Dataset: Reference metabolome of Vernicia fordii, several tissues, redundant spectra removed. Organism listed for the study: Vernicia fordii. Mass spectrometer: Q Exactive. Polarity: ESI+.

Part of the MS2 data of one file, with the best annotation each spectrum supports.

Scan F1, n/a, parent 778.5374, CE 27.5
60.0816 (6) (C3H10N+); 71.0737 (3); 86.0970 (27) (C5H12N+); 98.9845 (3); 104.1074 (2); 124.9999 (19) (C2H6O4P+); 184.0732 (100) (C5H15NO4P+); 778.5375 (3) (C44H77NO8P+ precursor)
-> phosphatidylcholine; PC 36:6; C44H76NO8P; [M+H]+.

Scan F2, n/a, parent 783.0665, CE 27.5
69.0342 (22) (C4H5O+); 81.0341 (33) (C5H5O+); 109.0287 (17) (C6H5O2+); 127.0391 (9) (C6H7O3+); 163.0389 (8) (C9H7O3+); 189.0180 (7); 191.0339 (9) (C10H7O4+); 201.0180 (7); 207.0286 (7) (C10H7O5+); 217.0128 (10); 219.0286 (10) (C11H7O5+); 229.0132 (5); 231.0287 (20) (C12H7O5+); 235.0236 (12) (C11H7O6+); 245.0081 (8); 247.0237 (12) (C12H7O6+); 257.0078 (9); 259.0236 (29) (C13H7O6+); 273.0027 (8); 275.0183 (17) (C13H7O7+); 276.0262 (7); 277.0341 (100) (C13H9O7+); 285.0032 (6); 303.0132 (96); 319.0080 (7); 337.0186 (36) (C14H9O10+); 463.0513 (11) (C20H15O13+); 783.0665 (19) (C34H23O22+ precursor)
-> C34H23O22+; most likely C34H22O22 as [M+H]+. No structure assigned. Class: Tannins.

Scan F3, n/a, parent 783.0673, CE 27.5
69.0342 (22) (C4H5O+); 81.0341 (35) (C5H5O+); 109.0287 (18) (C6H5O2+); 127.0390 (10) (C6H7O3+); 163.0391 (7) (C9H7O3+); 191.0340 (9) (C10H7O4+); 201.0189 (6); 203.0336 (6) (C11H7O4+); 207.0289 (6) (C10H7O5+); 217.0131 (10); 219.0291 (11) (C11H7O5+); 229.0130 (6); 231.0288 (17) (C12H7O5+); 235.0233 (14) (C11H7O6+); 245.0082 (8); 247.0236 (12) (C12H7O6+); 257.0074 (9); 259.0236 (31) (C13H7O6+); 263.0193 (5) (C12H7O7+); 273.0026 (8); 275.0184 (17) (C13H7O7+); 276.0268 (6); 277.0341 (100) (C13H9O7+); 285.0030 (7); 303.0132 (90); 337.0187 (29) (C14H9O10+); 463.0505 (9) (C20H15O13+); 783.0690 (16) (C34H23O22+ precursor)
-> Ion formula C34H23O22+; adduct and structure open. Class: Tannins.

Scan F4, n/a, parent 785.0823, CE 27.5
69.0342 (14) (C4H5O+); 81.0341 (39) (C5H5O+); 109.0287 (20) (C6H5O2+); 127.0390 (9) (C6H7O3+); 147.0440 (12) (C9H7O2+); 175.0388 (14) (C10H7O3+); 187.0388 (6) (C11H7O3+); 191.0338 (8) (C10H7O4+); 193.0133 (10) (C9H5O5+); 201.0178 (6); 203.0338 (30) (C11H7O4+); 219.0288 (12) (C11H7O5+); 221.0083 (20); 221.0436 (14); 231.0286 (32) (C12H7O5+); 247.0236 (19) (C12H7O6+); 249.0391 (10) (C12H9O6+); 257.0081 (9); 259.0236 (33) (C13H7O6+); 275.0184 (21) (C13H7O7+); 276.0259 (6); 277.0341 (100) (C13H9O7+); 285.0030 (7); 293.0293 (5) (C13H9O8+); 303.0132 (91); 321.0238 (20) (C14H9O9+); 339.0343 (32) (C14H11O10+); 785.0828 (19) (C34H25O22+ precursor)
-> C34H25O22+; most likely C34H24O22 as [M+H]+. No structure assigned.

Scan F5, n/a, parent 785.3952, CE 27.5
55.0551 (11) (C4H7+); 61.0293 (24) (C2H5O2+); 67.0550 (25) (C5H7+); 79.0549 (19) (C6H7+); 81.0706 (23) (C6H9+); 85.0290 (27) (C4H5O2+); 91.0395 (15) (C3H7O3+); 91.0548 (25) (C7H7+); 93.0704 (19) (C7H9+); 95.0861 (14) (C7H11+); 97.0289 (16) (C5H5O2+); 105.0703 (21) (C8H9+); 107.0859 (10) (C8H11+); 117.0702 (18) (C9H9+); 119.0858 (12) (C9H11+); 129.0700 (21) (C10H9+); 131.0856 (23) (C10H11+); 141.0698 (10) (C11H9+); 143.0855 (16) (C11H11+); 145.1012 (12) (C11H13+); 155.0855 (15) (C12H11+); 157.1013 (10) (C12H13+); 169.1011 (9) (C13H13+); 351.2317 (26) (C24H31O2+); 369.2423 (19) (C24H33O3+); 387.2525 (10) (C24H35O4+); 443.2792 (100) (C27H39O5+); 461.2897 (71) (C27H41O6+)
-> Ion formula C39H61O16+; adduct and structure open.

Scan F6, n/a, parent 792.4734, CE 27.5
67.0550 (67) (C5H7+); 69.0707 (29) (C5H9+); 79.0549 (51) (C6H7+); 81.0341 (78) (C5H5O+); 81.0705 (100) (C6H9+); 83.0862 (41) (C6H11+); 85.0290 (30) (C4H5O2+); 91.0548 (58) (C7H7+); 93.0704 (53) (C7H9+); 95.0496 (36) (C6H7O+); 95.0860 (36) (C7H11+); 105.0703 (45) (C8H9+); 107.0859 (34) (C8H11+); 119.0857 (36) (C9H11+); 131.0856 (28) (C10H11+); 133.1013 (30) (C10H13+); 147.1169 (31) (C11H15+); 193.1224 (51) (C12H17O2+); 211.1327 (52) (C12H19O3+); 267.1592 (33) (C15H23O4+); 269.1746 (32) (C15H25O4+); 275.2005 (36) (C18H27O2+); 285.1696 (58) (C15H25O5+); 349.2371 (30) (C21H33O4+); 461.2898 (37); 479.3003 (98) (C27H43O7+); 541.3518 (28); 559.3630 (57)
-> C39H70NO15+; most likely C39H66O15 as [M+NH4]+. No structure assigned.

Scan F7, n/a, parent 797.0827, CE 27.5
69.0343 (17) (C4H5O+); 81.0341 (31) (C5H5O+); 109.0287 (18) (C6H5O2+); 127.0391 (6) (C6H7O3+); 189.0182 (6); 191.0338 (6) (C10H7O4+); 201.0182 (6); 217.0131 (10); 219.0288 (8) (C11H7O5+); 229.0132 (6); 231.0287 (20) (C12H7O5+); 235.0237 (13) (C11H7O6+); 245.0078 (7); 247.0235 (10) (C12H7O6+); 257.0079 (9); 259.0236 (31) (C13H7O6+); 263.0188 (5) (C12H7O7+); 273.0029 (9); 275.0185 (15) (C13H7O7+); 276.0260 (6); 277.0341 (100) (C13H9O7+); 285.0028 (6); 303.0132 (94); 319.0082 (8); 333.0240 (8) (C15H9O9+); 351.0344 (32) (C15H11O10+); 477.0658 (9) (C21H17O13+); 797.0818 (8) (C35H25O22+ precursor)
-> C35H25O22+; most likely C35H24O22 as [M+H]+. No structure assigned. Class: Tannins.

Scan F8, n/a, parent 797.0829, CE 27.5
69.0343 (15) (C4H5O+); 81.0341 (31) (C5H5O+); 109.0287 (16) (C6H5O2+); 127.0391 (5) (C6H7O3+); 187.0390 (5) (C11H7O3+); 191.0339 (7) (C10H7O4+); 201.0182 (6); 203.0338 (5) (C11H7O4+); 217.0132 (9); 218.0206 (5); 219.0288 (8) (C11H7O5+); 229.0131 (6); 231.0287 (22) (C12H7O5+); 235.0235 (10) (C11H7O6+); 245.0081 (7); 247.0237 (10) (C12H7O6+); 257.0081 (7); 259.0237 (33) (C13H7O6+); 273.0029 (8); 275.0184 (15) (C13H7O7+); 276.0262 (6); 277.0342 (100) (C13H9O7+); 285.0029 (6); 303.0133 (87); 333.0237 (7) (C15H9O9+); 351.0346 (28) (C15H11O10+); 477.0661 (7) (C21H17O13+); 797.0811 (8) (C35H25O22+ precursor)
-> C35H25O22+; most likely C35H24O22 as [M+H]+. No structure assigned. Class: Tannins.

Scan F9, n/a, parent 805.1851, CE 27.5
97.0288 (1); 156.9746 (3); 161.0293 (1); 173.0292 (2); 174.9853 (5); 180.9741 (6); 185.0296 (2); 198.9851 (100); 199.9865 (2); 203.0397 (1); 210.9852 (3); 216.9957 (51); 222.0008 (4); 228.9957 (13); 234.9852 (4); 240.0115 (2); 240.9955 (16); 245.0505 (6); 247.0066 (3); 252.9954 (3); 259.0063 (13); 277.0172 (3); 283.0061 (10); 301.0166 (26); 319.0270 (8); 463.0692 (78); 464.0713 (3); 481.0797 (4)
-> Unknown.

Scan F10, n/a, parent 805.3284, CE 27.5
108.0811 (6) (C7H10N+); 110.0967 (6) (C7H12N+); 136.0757 (7) (C8H10NO+); 138.0913 (10) (C8H12NO+); 166.0863 (15) (C9H12NO2+); 237.1026 (6) (C15H13N2O+); 249.1020 (9) (C16H13N2O+); 250.1101 (10); 251.1178 (10) (C16H15N2O+); 263.1178 (26) (C17H15N2O+); 279.1125 (22) (C17H15N2O2+); 291.1127 (14) (C18H15N2O2+); 307.1081 (8) (C18H15N2O3+); 309.1233 (11) (C18H17N2O3+); 319.1072 (6) (C19H15N2O3+); 325.1180 (5) (C18H17N2O4+); 337.1179 (31) (C19H17N2O4+); 355.1288 (11) (C19H19N2O5+); 357.1443 (21) (C19H21N2O5+); 367.1287 (14) (C20H19N2O5+); 369.1444 (16) (C20H21N2O5+); 490.1974 (11) (C27H28N3O6+); 520.2078 (37) (C28H30N3O7+); 521.2142 (6) (C25H33N2O10+); 522.2232 (100) (C28H32N3O7+); 643.2762 (8); 682.2610 (5) (C34H40N3O12+ (loss of C7H9NO)); 684.2759 (18) (C34H42N3O12+ (loss of C7H7NO))
-> C41H49N4O13+; most likely C41H48N4O13 as [M+H]+. No structure assigned. Class: Tetrapyrroles and derivatives.

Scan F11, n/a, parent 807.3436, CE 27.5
108.0810 (12) (C7H10N+); 136.0756 (20) (C8H10NO+); 138.0912 (17) (C8H12NO+); 148.0756 (13) (C9H10NO+); 152.0705 (17) (C8H10NO2+); 166.0862 (34) (C9H12NO2+); 172.0393 (14) (C10H6NO2+); 190.0496 (14) (C10H8NO3+); 204.0653 (23) (C11H10NO3+); 251.1174 (12) (C16H15N2O+); 263.1174 (12) (C17H15N2O+); 267.1124 (15) (C16H15N2O2+); 279.1125 (24) (C17H15N2O2+); 285.1232 (30) (C16H17N2O3+); 297.1230 (40) (C17H17N2O3+); 309.1228 (13) (C18H17N2O3+); 325.1181 (17) (C18H17N2O4+); 327.1336 (11) (C18H19N2O4+); 337.1178 (40) (C19H17N2O4+); 448.1860 (19) (C25H26N3O5+); 449.1935 (12) (C22H29N2O8+); 450.2014 (11) (C25H28N3O5+); 460.1855 (11) (C26H26N3O5+); 490.1969 (25) (C27H28N3O6+); 613.2649 (100); 645.2914 (13); 652.2499 (21) (C33H38N3O11+ (loss of C8H13NO2)); 775.3169 (25) (C40H47N4O12+ (loss of CH4O))
-> C41H51N4O13+; most likely C41H50N4O13 as [M+H]+. No structure assigned. Class: Tetrapyrroles and derivatives.
Chance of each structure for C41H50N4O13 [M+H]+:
- C=CC1=C(C)C(Cc2[nH]c(C3c4[nH]c(Cc5[nH]c(C=O)c(C)c5CCOC5OC(CO)C(O)C(O)C5O)c(C)c4C(=O)C3C(=O)OC)c(CCC(=O)O)c2C)NC1=O 47%
- none of these 53%

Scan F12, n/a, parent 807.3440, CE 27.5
108.0811 (17) (C7H10N+); 136.0757 (29) (C8H10NO+); 138.0912 (22) (C8H12NO+); 148.0756 (16) (C9H10NO+); 152.0706 (23) (C8H10NO2+); 166.0863 (50) (C9H12NO2+); 172.0392 (20) (C10H6NO2+); 190.0497 (19) (C10H8NO3+); 204.0655 (31) (C11H10NO3+); 251.1177 (18) (C16H15N2O+); 263.1176 (18) (C17H15N2O+); 267.1127 (20) (C16H15N2O2+); 279.1126 (32) (C17H15N2O2+); 281.1281 (14) (C17H17N2O2+); 285.1232 (42) (C16H17N2O3+); 291.1127 (18) (C18H15N2O2+); 293.1278 (15) (C18H17N2O2+); 297.1231 (48) (C17H17N2O3+); 309.1230 (22) (C18H17N2O3+); 325.1181 (25) (C18H17N2O4+); 327.1339 (16) (C18H19N2O4+); 337.1178 (64) (C19H17N2O4+); 448.1860 (19) (C25H26N3O5+); 490.1967 (29) (C27H28N3O6+); 613.2650 (100); 645.2913 (19); 652.2495 (20) (C33H38N3O11+ (loss of C8H13NO2)); 775.3171 (24) (C40H47N4O12+ (loss of CH4O))
-> C41H51N4O13+; most likely C41H50N4O13 as [M+H]+. No structure assigned. Class: Tetrapyrroles and derivatives.
Chance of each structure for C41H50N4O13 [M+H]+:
- C=CC1=C(C)C(Cc2[nH]c(C3c4[nH]c(Cc5[nH]c(C=O)c(C)c5CCOC5OC(CO)C(O)C(O)C5O)c(C)c4C(=O)C3C(=O)OC)c(CCC(=O)O)c2C)NC1=O 47%
- none of these 53%

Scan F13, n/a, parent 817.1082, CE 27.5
69.0342 (13) (C4H5O+); 81.0341 (30) (C5H5O+); 85.0289 (9) (C4H5O2+); 97.0288 (9) (C5H5O2+); 109.0287 (17) (C6H5O2+); 127.0391 (16) (C6H7O3+); 165.0182 (13) (C8H5O4+); 175.0388 (9) (C10H7O3+); 191.0338 (21) (C10H7O4+); 193.0130 (18) (C9H5O5+); 197.0443 (14) (C9H9O5+); 203.0337 (30) (C11H7O4+); 219.0287 (50) (C11H7O5+); 221.0079 (21); 231.0286 (35) (C12H7O5+); 233.0080 (9); 247.0236 (67) (C12H7O6+); 257.0079 (10); 259.0236 (42) (C13H7O6+); 275.0183 (47) (C13H7O7+); 277.0341 (100) (C13H9O7+); 293.0288 (13) (C13H9O8+); 303.0131 (64); 307.0445 (32) (C14H11O8+); 321.0236 (7) (C14H9O9+); 335.0395 (19) (C15H11O9+); 353.0499 (78) (C15H13O10+); 371.0607 (9) (C15H15O11+)
-> Ion formula C35H29O23+; adduct and structure open. Class: Tannins.

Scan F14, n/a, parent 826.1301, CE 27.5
69.0342 (5) (C4H5O+); 81.0341 (22) (C5H5O+); 85.0289 (2); 95.0132 (2); 97.0288 (3); 109.0287 (14) (C6H5O2+); 123.0079 (2); 127.0390 (4) (C6H7O3+); 153.0182 (4); 165.0184 (5) (C8H5O4+); 167.0338 (3); 193.0131 (36) (C9H5O5+); 211.0234 (2); 221.0078 (100); 222.0113 (2); 231.0284 (2); 239.0183 (5) (C10H7O7+); 247.0236 (9) (C12H7O6+); 257.0293 (4); 275.0183 (6) (C13H7O7+); 303.0132 (7); 365.0500 (5) (C16H13O10+); 419.0612 (3); 459.0185 (2); 477.0299 (5) (C20H13O14+); 603.0607 (5) (C26H19O17+); 621.0718 (11) (C26H21O18+); 639.0822 (17) (C26H23O19+ (loss of C7H9NO5))
-> C33H32NO24+; most likely C33H28O24 as [M+NH4]+. No structure assigned. Class: Tannins.
Chance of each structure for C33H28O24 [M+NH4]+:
- O=C(OC1OC(CO)C2OC(=O)C34CC(=O)C(O)(OC35C(=O)OC3C(O)COC35O)C3(O)Oc5c(O)c(O)cc(c5C34)C(=O)OC1C2O)c1cc(O)c(O)c(O)c1 12%
- none of these 88%

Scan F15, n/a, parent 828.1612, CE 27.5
69.0343 (2); 81.0341 (6) (C5H5O+); 89.0391 (8) (C7H5+); 97.0289 (2); 108.0449 (1); 109.0287 (4) (C6H5O2+); 117.0337 (24) (C8H5O+); 134.0363 (1); 135.0441 (2); 145.0284 (59) (C9H5O2+); 149.0597 (8) (C9H9O2+); 153.0184 (2); 177.0546 (100) (C10H9O3+); 186.0549 (3); 187.0390 (2); 215.0338 (2); 231.0287 (8) (C12H7O5+); 241.0138 (1); 259.0237 (14) (C13H7O6+); 276.0264 (2); 277.0342 (44) (C13H9O7+); 303.0134 (7); 321.0228 (1); 321.0965 (3); 331.0084 (3); 411.0339 (2); 429.0456 (2); 641.1133 (19) (C30H25O16+ (loss of C7H9NO5))
-> C37H34NO21+; most likely C37H30O21 as [M+NH4]+. No structure assigned. Class: Tannins.
Chance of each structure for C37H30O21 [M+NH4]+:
- COc1cc(C=CC(=O)OC2C(O)C(OC(=O)c3cc(O)c(O)c(O)c3)OC3COC(=O)c4cc(O)c(O)c(O)c4-c4c(cc(O)c(O)c4O)C(=O)OC32)ccc1O (in silico) 6%
- COc1cc(C=CC(=O)OCC2OC(OC(=O)c3cc(O)c(O)c(O)c3)C3OC(=O)c4cc(O)c(O)c(O)c4-c4c(cc(O)c(O)c4O)C(=O)OC3C2O)ccc1O (in silico) 6%
- none of these 88%

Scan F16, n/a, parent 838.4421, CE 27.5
67.0550 (39) (C5H7+); 69.0706 (13) (C5H9+); 79.0548 (29) (C6H7+); 81.0341 (46) (C5H5O+); 81.0705 (51) (C6H9+); 83.0497 (12) (C5H7O+); 83.0861 (23) (C6H11+); 85.0290 (20) (C4H5O2+); 91.0547 (27) (C7H7+); 93.0703 (38) (C7H9+); 95.0496 (20) (C6H7O+); 95.0859 (13) (C7H11+); 105.0702 (18) (C8H9+); 107.0858 (21) (C8H11+); 119.0857 (13) (C9H11+); 121.1013 (14) (C9H13+); 131.0856 (12) (C10H11+); 133.1012 (11) (C10H13+); 147.1167 (11) (C11H15+); 149.1325 (15) (C11H17+); 175.1116 (10) (C12H15O+); 193.1222 (28) (C12H17O2+); 211.1327 (31) (C12H19O3+); 267.1588 (32) (C15H23O4+); 269.1745 (56) (C15H25O4+); 285.1693 (28) (C15H25O5+); 461.2894 (83) (C27H41O6+); 479.2999 (100) (C27H43O7+)
-> C39H68NO18+; most likely C39H64O18 as [M+NH4]+. No structure assigned.

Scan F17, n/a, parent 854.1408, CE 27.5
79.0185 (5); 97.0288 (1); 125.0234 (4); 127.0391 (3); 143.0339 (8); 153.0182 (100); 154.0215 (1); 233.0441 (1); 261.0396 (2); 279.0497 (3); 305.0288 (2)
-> No annotation.

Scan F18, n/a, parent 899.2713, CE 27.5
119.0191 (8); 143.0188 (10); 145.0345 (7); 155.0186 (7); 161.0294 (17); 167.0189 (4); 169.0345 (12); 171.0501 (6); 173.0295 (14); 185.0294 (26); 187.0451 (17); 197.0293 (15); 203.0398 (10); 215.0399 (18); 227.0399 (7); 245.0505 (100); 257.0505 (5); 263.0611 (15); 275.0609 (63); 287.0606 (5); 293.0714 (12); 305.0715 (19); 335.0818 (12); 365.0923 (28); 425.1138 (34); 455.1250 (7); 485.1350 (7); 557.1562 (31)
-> Not annotated.

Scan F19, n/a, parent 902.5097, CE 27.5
67.0550 (43) (C5H7+); 69.0706 (11) (C5H9+); 79.0548 (35) (C6H7+); 81.0341 (11) (C5H5O+); 81.0705 (46) (C6H9+); 83.0498 (11) (C5H7O+); 83.0861 (13) (C6H11+); 85.0289 (21) (C4H5O2+); 91.0395 (11) (C3H7O3+); 91.0547 (22) (C7H7+); 93.0703 (46) (C7H9+); 95.0860 (33) (C7H11+); 97.0288 (12) (C5H5O2+); 105.0702 (18) (C8H9+); 107.0858 (27) (C8H11+); 109.1014 (15) (C8H13+); 117.0700 (12) (C9H9+); 119.0857 (16) (C9H11+); 121.1013 (21) (C9H13+); 131.0855 (12) (C10H11+); 135.1168 (20) (C10H15+); 145.1011 (21) (C11H13+); 163.1116 (22) (C11H15O+); 227.1275 (12) (C12H19O4+); 261.2211 (14) (C18H29O+); 283.1537 (100) (C15H23O5+); 335.2576 (62) (C21H35O3+); 543.3677 (62) (C33H51O6+)
-> C45H76NO17+; most likely C45H72O17 as [M+NH4]+. No structure assigned.

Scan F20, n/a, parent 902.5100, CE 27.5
67.0550 (26) (C5H7+); 69.0706 (8) (C5H9+); 79.0549 (25) (C6H7+); 81.0705 (30) (C6H9+); 83.0861 (6) (C6H11+); 91.0547 (10) (C7H7+); 93.0704 (34) (C7H9+); 95.0496 (6) (C6H7O+); 95.0860 (38) (C7H11+); 97.0288 (4); 105.0702 (9) (C8H9+); 107.0492 (4); 107.0858 (21) (C8H11+); 109.1014 (10) (C8H13+); 117.0702 (7) (C9H9+); 119.0858 (11) (C9H11+); 121.1013 (15) (C9H13+); 131.0857 (4) (C10H11+); 133.1012 (6) (C10H13+); 135.1168 (33) (C10H15+); 145.1011 (19) (C11H13+); 163.1117 (38) (C11H15O+); 181.1223 (7) (C11H17O2+); 227.1276 (42) (C12H19O4+); 261.2215 (8) (C18H29O+); 283.1537 (59) (C15H23O5+); 335.2577 (98) (C21H35O3+); 543.3677 (100) (C33H51O6+)
-> C45H76NO17+; most likely C45H72O17 as [M+NH4]+. No structure assigned.

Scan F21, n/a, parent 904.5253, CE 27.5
67.0550 (31) (C5H7+); 69.0706 (8) (C5H9+); 79.0549 (23) (C6H7+); 81.0341 (31) (C5H5O+); 81.0705 (33) (C6H9+); 83.0498 (7) (C5H7O+); 83.0861 (14) (C6H11+); 85.0290 (18) (C4H5O2+); 91.0547 (20) (C7H7+); 93.0703 (25) (C7H9+); 95.0496 (14) (C6H7O+); 95.0860 (22) (C7H11+); 105.0702 (16) (C8H9+); 107.0859 (14) (C8H11+); 109.1015 (10) (C8H13+); 119.0857 (14) (C9H11+); 121.1013 (13) (C9H13+); 131.0856 (9) (C10H11+); 133.1011 (8) (C10H13+); 147.1168 (10) (C11H15+); 193.1223 (22) (C12H17O2+); 211.1327 (29) (C12H19O3+); 261.2212 (8) (C18H29O+); 267.1589 (10) (C15H23O4+); 285.1693 (39) (C15H25O5+); 335.2576 (61) (C21H35O3+); 527.3730 (13) (C33H51O5+); 545.3832 (100) (C33H53O6+)
-> C45H78NO17+; most likely C45H74O17 as [M+NH4]+. No structure assigned.

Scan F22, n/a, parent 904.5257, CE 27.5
67.0550 (39) (C5H7+); 79.0548 (34) (C6H7+); 81.0341 (46) (C5H5O+); 81.0705 (44) (C6H9+); 83.0497 (12) (C5H7O+); 83.0861 (19) (C6H11+); 85.0290 (31) (C4H5O2+); 91.0547 (32) (C7H7+); 93.0703 (34) (C7H9+); 95.0496 (22) (C6H7O+); 95.0860 (26) (C7H11+); 105.0702 (23) (C8H9+); 107.0858 (18) (C8H11+); 109.1015 (11) (C8H13+); 119.0857 (19) (C9H11+); 121.1013 (17) (C9H13+); 131.0855 (14) (C10H11+); 133.1012 (13) (C10H13+); 147.1167 (13) (C11H15+); 157.1011 (11) (C12H13+); 175.1116 (11) (C12H15O+); 193.1222 (34) (C12H17O2+); 211.1326 (58) (C12H19O3+); 267.1588 (13) (C15H23O4+); 285.1693 (74) (C15H25O5+); 335.2576 (59) (C21H35O3+); 527.3729 (14) (C33H51O5+); 545.3831 (100) (C33H53O6+)
-> C45H78NO17+; most likely C45H74O17 as [M+NH4]+. No structure assigned.

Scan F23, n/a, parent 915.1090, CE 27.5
69.0342 (10) (C4H5O+); 81.0341 (43) (C5H5O+); 95.0132 (7) (C5H3O2+); 97.0288 (7) (C5H5O2+); 109.0286 (23) (C6H5O2+); 127.0390 (7) (C6H7O3+); 139.0388 (7) (C7H7O3+); 165.0182 (8) (C8H5O4+); 167.0338 (15) (C8H7O4+); 185.0443 (10) (C8H9O5+); 193.0130 (13) (C9H5O5+); 213.0391 (10) (C9H9O6+); 219.0286 (6) (C11H7O5+); 221.0078 (67); 231.0287 (20) (C12H7O5+); 239.0182 (29) (C10H7O7+); 247.0235 (10) (C12H7O6+); 257.0077 (9); 259.0234 (30) (C13H7O6+); 275.0182 (16) (C13H7O7+); 276.0260 (7); 277.0339 (76) (C13H9O7+); 285.0032 (7); 303.0130 (100); 451.0502 (10) (C19H15O13+); 469.0607 (7) (C19H17O14+); 595.0920 (9) (C25H23O17+); 915.1081 (25) (C39H31O26+ precursor)
-> Ion formula C39H31O26+; adduct and structure open. Class: Tannins.

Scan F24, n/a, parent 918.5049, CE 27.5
67.0550 (26) (C5H7+); 69.0707 (19) (C5H9+); 79.0548 (23) (C6H7+); 81.0341 (29) (C5H5O+); 81.0705 (35) (C6H9+); 83.0862 (14) (C6H11+); 85.0290 (14) (C4H5O2+); 91.0547 (39) (C7H7+); 93.0704 (20) (C7H9+); 95.0497 (16) (C6H7O+); 95.0860 (18) (C7H11+); 97.0652 (19) (C6H9O+); 105.0703 (52) (C8H9+); 107.0495 (10) (C7H7O+); 107.0858 (11) (C8H11+); 119.0857 (27) (C9H11+); 131.0855 (17) (C10H11+); 133.1012 (32) (C10H13+); 145.1012 (12) (C11H13+); 147.1167 (17) (C11H15+); 193.1224 (19) (C12H17O2+); 211.1330 (16) (C12H19O3+); 267.1592 (25) (C15H23O4+); 275.2004 (44) (C18H27O2+); 285.1695 (51) (C15H25O5+); 349.2371 (25) (C21H33O4+); 541.3525 (74) (C33H49O6+); 559.3628 (100) (C33H51O7+)
-> C45H76NO18+; most likely C45H72O18 as [M+NH4]+. No structure assigned.

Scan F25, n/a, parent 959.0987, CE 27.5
69.0342 (5) (C4H5O+); 81.0341 (30) (C5H5O+); 95.0132 (4); 109.0287 (16) (C6H5O2+); 137.0233 (4) (C7H5O3+); 141.0181 (5) (C6H5O4+); 165.0182 (8) (C8H5O4+); 167.0339 (5) (C8H7O4+); 183.0286 (5) (C8H7O5+); 187.0387 (5) (C11H7O3+); 193.0130 (11) (C9H5O5+); 201.0181 (4); 203.0336 (4); 215.0337 (4); 221.0078 (37); 231.0285 (20) (C12H7O5+); 239.0183 (25) (C10H7O7+); 247.0236 (7) (C12H7O6+); 257.0077 (4); 259.0235 (32) (C13H7O6+); 275.0183 (9) (C13H7O7+); 276.0260 (3); 277.0340 (100) (C13H9O7+); 285.0030 (4); 303.0131 (52); 321.0239 (5) (C14H9O9+); 495.0402 (13) (C20H15O15+); 959.0977 (10) (C40H31O28+ precursor)
-> Ion formula C40H31O28+; adduct and structure open. Class: Tannins.
